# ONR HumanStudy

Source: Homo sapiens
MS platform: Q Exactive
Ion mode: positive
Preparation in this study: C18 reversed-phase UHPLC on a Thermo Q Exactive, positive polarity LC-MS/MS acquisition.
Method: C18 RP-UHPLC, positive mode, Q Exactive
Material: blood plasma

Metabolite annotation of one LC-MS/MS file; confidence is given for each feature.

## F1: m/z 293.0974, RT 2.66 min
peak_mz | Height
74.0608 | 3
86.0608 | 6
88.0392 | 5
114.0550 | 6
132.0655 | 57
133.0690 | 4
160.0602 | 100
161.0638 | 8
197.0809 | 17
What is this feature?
EDTA, C10H16N2O8, [M+H]+, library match (level 2). SMILES O=C(O)CN(CCN(CC(=O)O)CC(=O)O)CC(=O)O

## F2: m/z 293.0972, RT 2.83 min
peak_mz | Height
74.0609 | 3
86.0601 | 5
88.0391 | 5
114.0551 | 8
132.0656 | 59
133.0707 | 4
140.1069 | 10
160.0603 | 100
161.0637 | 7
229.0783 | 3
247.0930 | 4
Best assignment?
C10H16N2O8, seen as [M+H]+. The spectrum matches EDTA, C(CN(CC(=O)O)CC(=O)O)N(CC(=O)O)CC(=O)O (MSI level 2).

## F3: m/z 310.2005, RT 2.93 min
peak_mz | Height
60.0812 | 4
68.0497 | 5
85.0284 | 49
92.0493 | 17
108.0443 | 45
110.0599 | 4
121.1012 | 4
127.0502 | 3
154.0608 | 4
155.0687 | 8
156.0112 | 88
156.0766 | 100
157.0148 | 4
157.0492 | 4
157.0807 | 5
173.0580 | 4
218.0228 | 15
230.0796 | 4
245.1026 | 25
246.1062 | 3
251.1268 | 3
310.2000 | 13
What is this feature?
[M+H]+ of CAR 10:3, C17H27NO4 (rule-based lipid annotation). Double-bond position and branching are not determined.

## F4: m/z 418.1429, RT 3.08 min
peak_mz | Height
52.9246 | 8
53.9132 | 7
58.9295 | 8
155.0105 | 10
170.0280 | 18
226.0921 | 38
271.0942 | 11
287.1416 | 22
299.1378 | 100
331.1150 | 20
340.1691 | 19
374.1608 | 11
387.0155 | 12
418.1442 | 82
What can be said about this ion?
Not annotated.

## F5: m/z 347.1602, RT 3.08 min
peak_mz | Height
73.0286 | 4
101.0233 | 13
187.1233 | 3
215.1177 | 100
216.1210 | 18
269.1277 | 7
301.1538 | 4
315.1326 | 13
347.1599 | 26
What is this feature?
Likely formula C18H22N2O5 ([M+H]+, ion C18H23N2O5+). Estimated probability 0.91.

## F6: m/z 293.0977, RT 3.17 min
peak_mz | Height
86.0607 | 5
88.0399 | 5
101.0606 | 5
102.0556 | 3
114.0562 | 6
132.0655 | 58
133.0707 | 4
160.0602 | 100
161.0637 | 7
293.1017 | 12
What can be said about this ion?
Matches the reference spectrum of EDTA. Formula C10H16N2O8, ion [M+H]+, structure O=C(O)CN(CCN(CC(=O)O)CC(=O)O)CC(=O)O. Isomers are not excluded.

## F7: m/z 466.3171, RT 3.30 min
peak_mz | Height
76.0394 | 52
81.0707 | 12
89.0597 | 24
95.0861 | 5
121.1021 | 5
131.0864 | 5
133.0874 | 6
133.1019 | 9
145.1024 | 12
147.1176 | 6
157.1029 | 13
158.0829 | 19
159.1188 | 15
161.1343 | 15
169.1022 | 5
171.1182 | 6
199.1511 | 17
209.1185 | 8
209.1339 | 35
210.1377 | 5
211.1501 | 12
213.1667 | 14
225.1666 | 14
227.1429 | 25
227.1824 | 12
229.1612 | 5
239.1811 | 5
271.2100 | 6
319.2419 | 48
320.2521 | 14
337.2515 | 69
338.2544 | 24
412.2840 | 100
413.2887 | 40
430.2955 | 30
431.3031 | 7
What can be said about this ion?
[M+H]+, C26H43NO6, CC(CCC(=O)NCC(=O)O)C1CCC2C3C(O)CC4CC(O)CCC4(C)C3CC(O)C12C, glycocholic acid [level 2]

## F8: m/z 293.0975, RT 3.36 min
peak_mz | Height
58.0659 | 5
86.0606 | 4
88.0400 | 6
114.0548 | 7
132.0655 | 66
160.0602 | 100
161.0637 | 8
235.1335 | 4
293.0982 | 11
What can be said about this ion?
EDTA, C10H16N2O8, [M+H]+, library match (level 2). SMILES O=C(O)CN(CCN(CC(=O)O)CC(=O)O)CC(=O)O

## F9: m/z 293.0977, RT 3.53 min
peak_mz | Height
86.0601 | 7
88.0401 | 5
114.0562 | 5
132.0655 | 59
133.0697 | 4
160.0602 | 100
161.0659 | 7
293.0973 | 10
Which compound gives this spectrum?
[M+H]+, C10H16N2O8, O=C(O)CN(CCN(CC(=O)O)CC(=O)O)CC(=O)O, EDTA [level 2]

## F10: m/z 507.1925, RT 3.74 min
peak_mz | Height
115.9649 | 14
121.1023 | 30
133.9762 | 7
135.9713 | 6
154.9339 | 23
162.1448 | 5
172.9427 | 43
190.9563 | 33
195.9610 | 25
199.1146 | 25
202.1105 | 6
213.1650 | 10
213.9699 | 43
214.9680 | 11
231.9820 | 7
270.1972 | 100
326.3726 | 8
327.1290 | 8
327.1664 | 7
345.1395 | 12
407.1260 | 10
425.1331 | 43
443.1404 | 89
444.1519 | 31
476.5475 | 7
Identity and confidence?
Not annotated.

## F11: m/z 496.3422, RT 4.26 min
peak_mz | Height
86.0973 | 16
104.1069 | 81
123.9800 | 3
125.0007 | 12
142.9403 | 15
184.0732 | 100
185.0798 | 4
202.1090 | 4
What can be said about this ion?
Ion formula C24H51NO7P+; adduct and structure open. Estimated probability 1.00.

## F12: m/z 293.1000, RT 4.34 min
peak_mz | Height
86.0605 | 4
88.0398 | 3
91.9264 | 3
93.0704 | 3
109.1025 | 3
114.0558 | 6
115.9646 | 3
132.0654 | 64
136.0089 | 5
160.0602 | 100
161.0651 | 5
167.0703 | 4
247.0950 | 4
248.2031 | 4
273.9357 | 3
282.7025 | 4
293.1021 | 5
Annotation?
Putatively EDTA (C10H16N2O8, [M+H]+): O=C(O)CN(CCN(CC(=O)O)CC(=O)O)CC(=O)O

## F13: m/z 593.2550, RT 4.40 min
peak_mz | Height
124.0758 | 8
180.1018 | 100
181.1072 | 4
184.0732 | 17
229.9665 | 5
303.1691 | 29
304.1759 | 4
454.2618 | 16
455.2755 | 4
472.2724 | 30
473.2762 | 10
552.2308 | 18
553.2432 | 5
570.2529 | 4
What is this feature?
No annotation.

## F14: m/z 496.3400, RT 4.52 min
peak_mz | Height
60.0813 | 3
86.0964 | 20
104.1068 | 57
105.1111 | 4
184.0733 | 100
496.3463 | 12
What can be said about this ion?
LPC 16:0, C24H50NO7P, [M+H]+; lysophosphatidylcholine by its class-specific fragments. The spectrum gives chain length, not branching or attachment site.

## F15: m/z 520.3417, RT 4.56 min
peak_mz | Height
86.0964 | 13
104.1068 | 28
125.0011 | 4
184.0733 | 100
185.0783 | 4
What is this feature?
[M+H]+ of LPC 18:2, C26H50NO7P (rule-based lipid annotation).

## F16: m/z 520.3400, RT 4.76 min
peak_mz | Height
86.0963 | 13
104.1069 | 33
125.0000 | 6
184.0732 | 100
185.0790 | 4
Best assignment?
Fragments are those of a lysophosphatidylcholine. Mass fits LPC 18:2, C26H50NO7P, as [M+H]+. Double-bond position and branching are not determined.

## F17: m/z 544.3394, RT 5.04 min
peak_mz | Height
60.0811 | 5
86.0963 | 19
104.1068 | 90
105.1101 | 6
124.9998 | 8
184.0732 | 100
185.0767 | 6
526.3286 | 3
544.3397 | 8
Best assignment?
Fragments are those of a lysophosphatidylcholine. Mass fits LPC 20:4, C28H50NO7P, as [M+H]+.

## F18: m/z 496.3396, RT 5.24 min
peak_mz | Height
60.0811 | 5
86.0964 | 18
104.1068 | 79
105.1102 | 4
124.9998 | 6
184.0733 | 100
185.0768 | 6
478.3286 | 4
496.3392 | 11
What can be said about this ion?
[M+H]+ of LPC 16:0, C24H50NO7P (rule-based lipid annotation). The spectrum gives chain length, not branching or attachment site.
